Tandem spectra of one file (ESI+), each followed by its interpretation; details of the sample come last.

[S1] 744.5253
[143.0703]=999 "C7H11O3+"
[183.1017]=828 "C10H15O3+"
[355.2483]=810 "C20H35O5+"
[373.2584]=628 "C20H37O6+"
[337.2370]=548 "C20H33O4+"
[107.0856]=319 "C8H11+"
[125.0597]=284 "C7H9O2+"
[727.4976]=270 "C40H71O11+"
[109.1012]=262 "C8H13+"
[121.1012]=242 "C9H13+"
[319.2268]=240 "C20H31O3+"
[125.0962]=240 "C8H13O+"
[177.1641]=235 "C13H21+"
[95.0855]=233 "C7H11+"
[195.1745]=222 "C13H23O+"
[241.1434]=215 "C13H21O4+"
[81.0701]=194 "C6H9+"
[171.1015]=156 "C9H15O3+"
[137.1326]=155 "C10H17+"
[281.1754]=154 "C16H25O4+"
[301.2175]=140 "C20H29O2+"
[167.1431]=138 "C11H19O+"
Identity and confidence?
Ion C40H74NO11+, likely [M+NH4]+ of C40H70O11; structure open. Estimated probability 0.97. tR 6.0 min.

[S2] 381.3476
[336.3261]=999 "C22H42NO+"
[265.1622]=506
[95.0857]=373 "C7H11+"
[364.3211]=287 "C23H42NO2+"
[81.0701]=118 "C6H9+"
[115.0864]=107 "C5H11N2O+"
[167.0885]=94
[181.0677]=91
[123.1167]=90 "C9H15+"
[109.1013]=87 "C8H13+"
[83.0860]=74 "C6H11+"
[325.2134]=73
[135.1167]=65 "C10H15+"
[265.2736]=64
[145.0427]=57
[119.0856]=56 "C9H11+"
[97.1009]=53 "C7H13+"
[218.9754]=51
[193.1047]=50
[253.0598]=48
[217.8457]=48
What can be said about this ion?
Composition C23H45N2O2+; not identified further. Estimated probability 0.98. tR 6.4 min.
Structure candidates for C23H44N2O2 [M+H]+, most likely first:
  10% N-[(2S)-1-amino-3-methyl-1-oxobutan-2-yl]octadec-9-enamide, CCCCCCCCC=CCCCCCCCC(=O)NC(C(N)=O)C(C)C
  90% not listed

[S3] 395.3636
[86.0966]=999 "C5H12N+"
[350.3424]=129 "C23H44NO+"
[109.1012]=34
[378.3333]=31
[81.0699]=28
[95.0856]=27
Annotation?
Composition C24H47N2O2+; not identified further. Likely class: Carboxylic acids and derivatives. Estimated probability 0.94. tR 6.5 min.

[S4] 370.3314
[86.0966]=999 "C5H12N+"
[132.1020]=797 "C6H14NO2+"
[100.0758]=79 "C5H10NO+"
[155.0811]=55
[154.0779]=47
[118.0862]=32
[95.0856]=31
[81.0701]=29
[109.1013]=27
[214.9457]=26
[85.1012]=23
[83.0857]=22
[115.0754]=21
What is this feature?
Ion C22H44NO3+, likely [M+H]+ of C22H43NO3; structure open. Likely class: Carboxylic acids and derivatives. Estimated probability 0.99. tR 6.6 min.
Structure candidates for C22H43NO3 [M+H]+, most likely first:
  30% Leu-C16:0, CCCCCCCCCCCCCCCC(=O)NC(CC(C)C)C(=O)O
  9% N-Palmitoyl isoleucine, CCCCCCCCCCCCCCCC(=O)NC(C(=O)O)C(C)CC
  61% not listed

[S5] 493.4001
[116.0706]=999 "C5H10NO2+"
[86.0965]=257 "C5H12N+"
[334.3101]=253 "C22H40NO+"
[362.3058]=121 "C23H40NO2+"
[407.2165]=77
[195.1381]=69 "C12H19O2+"
[95.0857]=50 "C7H11+"
[149.1324]=48 "C11H17+"
[81.0699]=47 "C6H9+"
[113.0595]=40
[229.1543]=38
[133.1013]=35
[93.0700]=28
[411.0919]=27
[350.3425]=27
[107.0855]=26
[83.0857]=24
[159.1167]=24
[121.1011]=24
[109.1010]=23
What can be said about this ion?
Ion C29H53N2O4+, likely [M+H]+ of C29H52N2O4; structure open. Likely class: Carboxylic acids and derivatives. Estimated probability 0.92. tR 6.7 min.

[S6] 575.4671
[81.0701]=999 "C6H9+"
[95.0855]=768 "C7H11+"
[147.1168]=712 "C11H15+"
[557.4575]=567 "C36H61O4+"
[279.2317]=486 "C18H31O2+"
[123.1168]=416 "C9H15+"
[109.1011]=398 "C8H13+"
[121.1012]=332 "C9H13+"
[165.1276]=307 "C11H17O+"
[119.0855]=287 "C9H11+"
[105.0700]=254 "C8H9+"
[107.0855]=248 "C8H11+"
[97.1013]=233 "C7H13+"
[539.4464]=216 "C36H59O3+"
[93.0699]=208 "C7H9+"
[83.0856]=192 "C6H11+"
[277.2155]=187 "C18H29O2+"
[161.1324]=166 "C12H17+"
[133.1013]=165 "C10H13+"
[137.1321]=159 "C10H17+"
[135.1166]=148 "C10H15+"
[91.0542]=147 "C7H7+"
What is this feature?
Tentative composition C36H63O5+. Estimated probability 0.78. tR 6.7 min.

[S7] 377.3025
[81.0700]=999 "C6H9+"
[95.0856]=906 "C7H11+"
[109.1015]=595 "C8H13+"
[87.0444]=565 "C4H7O2+"
[336.1867]=384
[123.1169]=318 "C9H15+"
[121.1012]=314 "C9H13+"
[107.0856]=272 "C8H11+"
[149.1331]=268 "C11H17+"
[354.2000]=255
[83.0856]=227 "C6H11+"
[311.2036]=221
[133.1019]=212 "C10H13+"
[87.0261]=185
[105.0535]=176
[179.1435]=175 "C12H19O+"
[139.0200]=169
[97.1013]=167 "C7H13+"
[175.0631]=165
[321.6742]=162
[145.9464]=161
[104.9838]=151
Identity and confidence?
Composition C22H42NaO3+; not identified further. Another ion of the same compound would help confirm this. Estimated probability 0.97. tR 6.8 min.

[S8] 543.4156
[86.0965]=999 "C5H12N+"
[120.0808]=979 "C8H10N+"
[350.3420]=126 "C23H44NO+"
[166.0864]=115 "C9H12NO2+"
[384.3262]=67 "C26H42NO+"
[132.1020]=38
[378.3359]=36
[412.3219]=21
Annotation?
Ion C33H55N2O4+, likely [M+H]+ of C33H54N2O4; structure open. Likely class: Carboxylic acids and derivatives. Estimated probability 0.99. tR 6.8 min.
Structure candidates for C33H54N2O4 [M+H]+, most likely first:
  7% CCCCCCCCC=CCCCCCCCC(=O)NC(CC(C)C)C(=O)NC(Cc1ccccc1)C(=O)O (in silico)
  5% CCCCCCCCC=CCCCCCCCC(=O)NC(C(=O)NC(Cc1ccccc1)C(=O)O)C(C)CC (in silico)
  88% not listed

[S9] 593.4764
[81.0701]=999 "C6H9+"
[95.0856]=963 "C7H11+"
[109.1012]=565 "C8H13+"
[557.4574]=488 "C36H61O4+"
[139.1117]=426 "C9H15O+"
[279.2316]=407 "C18H31O2+"
[121.1013]=373 "C9H13+"
[83.0856]=323 "C6H11+"
[123.1169]=309 "C9H15+"
[93.0700]=305 "C7H9+"
[575.4680]=298 "C36H63O5+"
[173.1173]=279 "C9H17O3+"
[119.0856]=269 "C9H11+"
[135.1167]=240 "C10H15+"
[97.1013]=230 "C7H13+"
[293.2106]=221 "C18H29O3+"
[107.0857]=219 "C8H11+"
[147.1166]=219 "C11H15+"
[133.1010]=210 "C10H13+"
[149.1327]=210 "C11H17+"
[137.1324]=203 "C10H17+"
[105.0700]=202 "C8H9+"
What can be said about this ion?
Tentative composition C36H65O6+. Estimated probability 0.78. tR 6.9 min.

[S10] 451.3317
[405.3263]=999 "C28H41N2+"
[433.3212]=957 "C29H41N2O+"
[451.3319]=696 "precursor"
[182.0837]=35
What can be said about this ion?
Ion C29H43N2O2+, likely [M+H]+ of C29H42N2O2; structure open. Estimated probability 0.96. tR 7.0 min.
Structure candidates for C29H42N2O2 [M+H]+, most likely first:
  13% O=C(O)CCCCCCCCCCCCCCCCCc1nccc2c1[nH]c1ccccc12 (in silico)
  87% not listed

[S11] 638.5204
[89.0598]=999
[133.0860]=671
[95.0856]=389 "C7H11+"
[97.1013]=316 "C7H13+"
[81.0701]=294 "C6H9+"
[279.2312]=222 "C18H31O2+"
[83.0857]=215 "C6H11+"
[111.1169]=199 "C8H15+"
[177.1121]=198
[277.2163]=153 "C18H29O2+"
[109.1012]=152 "C8H13+"
[123.1168]=111 "C9H15+"
[621.4972]=110
[447.3473]=94
[137.1325]=93 "C10H17+"
[147.1169]=89 "C11H15+"
[557.4534]=82
[371.2278]=79 "C16H35O9+"
[295.2271]=47 "C18H31O3+"
[575.4651]=47
[357.2032]=42
[79.0544]=40 "C6H7+"
What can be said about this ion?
Ion C34H72NO9+, likely [M+NH4]+ of C34H68O9; structure open. Likely class: Organooxygen compounds. Estimated probability 0.92. tR 7.0 min.
Structure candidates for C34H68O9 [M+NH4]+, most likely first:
  53% CCCCCCCCC=CCCCCCCCCOCCOCCOCCOCCOCCOCCOCCOCCO
  6% CCCCCCCCC=CCCCCCCCCC(O)COCCOCCOCCOCCOCCOCCOCCO
  41% not listed

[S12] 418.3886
[89.0598]=999
[151.0965]=763 "C6H15O4+"
[133.0858]=355
[400.3213]=345
[97.1013]=279 "C7H13+"
[83.0856]=231 "C6H11+"
[111.1169]=185 "C8H15+"
[418.3847]=99 "precursor"
[95.0854]=98 "C7H11+"
[136.1121]=44
[401.3631]=40 "C24H49O4+"
[81.0700]=37
[125.1324]=34
[109.1006]=32
[85.1013]=31
[153.1387]=30
[123.1168]=27
[119.0854]=25
[217.8374]=22
[250.9022]=21
Which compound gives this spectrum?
Ion C24H52NO4+, likely [M+NH4]+ of C24H48O4; structure open. Likely class: Organooxygen compounds. Estimated probability 0.97. tR 7.1 min.
Structure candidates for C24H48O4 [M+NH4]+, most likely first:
  44% 2-[2-[2-[(Z)-octadec-9-enoxy]ethoxy]ethoxy]ethanol, CCCCCCCCC=CCCCCCCCCOCCOCCOCCO
  56% not listed

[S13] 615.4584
[615.4595]=999 "precursor"
[335.2189]=598 "C18H32NaO4+"
[235.1305]=146 "C12H20NaO3+"
[297.2240]=64
[337.2345]=55 "C18H34NaO4+"
[317.2083]=38 "C18H30NaO3+"
[303.2289]=36 "C18H32NaO2+"
[333.2035]=28 "C18H30NaO4+"
[81.0701]=15
Annotation?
Ion C36H64NaO6+, likely [M+Na]+ of C36H64O6; structure open. Likely class: Fatty Acyls. Estimated probability 0.94. tR 7.2 min.

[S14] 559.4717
[559.4717]=999 "precursor"
[95.0855]=674 "C7H11+"
[279.2314]=646 "C18H31O2+"
[81.0700]=582 "C6H9+"
[109.1011]=410 "C8H13+"
[83.0857]=253 "C6H11+"
[121.1011]=227 "C9H13+"
[93.0699]=220 "C7H9+"
[123.1168]=204 "C9H15+"
[97.1013]=197 "C7H13+"
[107.0855]=192 "C8H11+"
[135.1166]=184 "C10H15+"
[133.1011]=160 "C10H13+"
[119.0855]=151 "C9H11+"
[277.2159]=150 "C18H29O2+"
[161.1331]=142 "C12H17+"
[147.1164]=127 "C11H15+"
[149.1326]=122 "C11H17+"
[175.1484]=115 "C13H19+"
[541.4612]=109 "C36H61O3+"
[137.1324]=100 "C10H17+"
[245.2261]=95 "C18H29+"
What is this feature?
Tentative composition C36H63O4+. Estimated probability 0.82. tR 7.5 min.

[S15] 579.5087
[115.0865]=999 "C5H11N2O+"
[323.2690]=345 "C19H35N2O2+"
[341.2800]=117 "C19H37N2O3+"
[305.2578]=86 "C19H33N2O+"
[209.1898]=53 "C14H25O+"
[141.0658]=45 "C6H9N2O2+"
[277.2640]=37
[351.3017]=27
[83.0857]=26
[97.1012]=25
[281.2582]=20
Best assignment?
Tentative composition C35H67N2O4+. Likely class: Carboxylic acids and derivatives. Estimated probability 0.78. tR 8.2 min.

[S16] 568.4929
[76.0395]=999 "C2H6NO2+"
[326.2688]=962 "C19H36NO3+"
[344.2801]=281 "C19H38NO4+"
[233.2262]=183 "C17H29+"
[95.0854]=180 "C7H11+"
[135.1167]=176 "C10H15+"
[121.1012]=174 "C9H13+"
[97.1011]=170 "C7H13+"
[81.0700]=161 "C6H9+"
[83.0856]=153 "C6H11+"
[251.2369]=111 "C17H31O+"
[298.2729]=99 "C18H36NO2+"
[109.1012]=89 "C8H13+"
[111.1169]=81 "C8H15+"
[280.2636]=73 "C18H34NO+"
[149.1323]=68 "C11H17+"
[137.1323]=55 "C10H17+"
[107.0856]=52 "C8H11+"
[123.1168]=48 "C9H15+"
[163.1481]=42 "C12H19+"
[93.0700]=41 "C7H9+"
[97.0649]=22
What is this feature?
Composition C34H66NO5+; not identified further. Likely class: Carboxylic acids and derivatives. Estimated probability 1.00. tR 8.3 min.

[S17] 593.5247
[115.0866]=999 "C5H11N2O+"
[351.3006]=418 "C21H39N2O2+"
[369.3113]=140 "C21H41N2O3+"
[333.2899]=95 "C21H37N2O+"
[237.2208]=44 "C16H29O+"
[141.0655]=39
[305.2953]=35
[83.0858]=27
[97.1010]=26
[95.0854]=23
Best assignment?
Formula only (level 4): ion C36H69N2O4+; adduct uncertain. tR 8.4 min.

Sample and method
Source: Homo sapiens
Instrument: Q Exactive
Clinical group: no disease reported
Material: tooth powder
Method: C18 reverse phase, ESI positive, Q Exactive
Extract: methanol-water (1:1)
Study: phase2 1000 teeth
MassIVE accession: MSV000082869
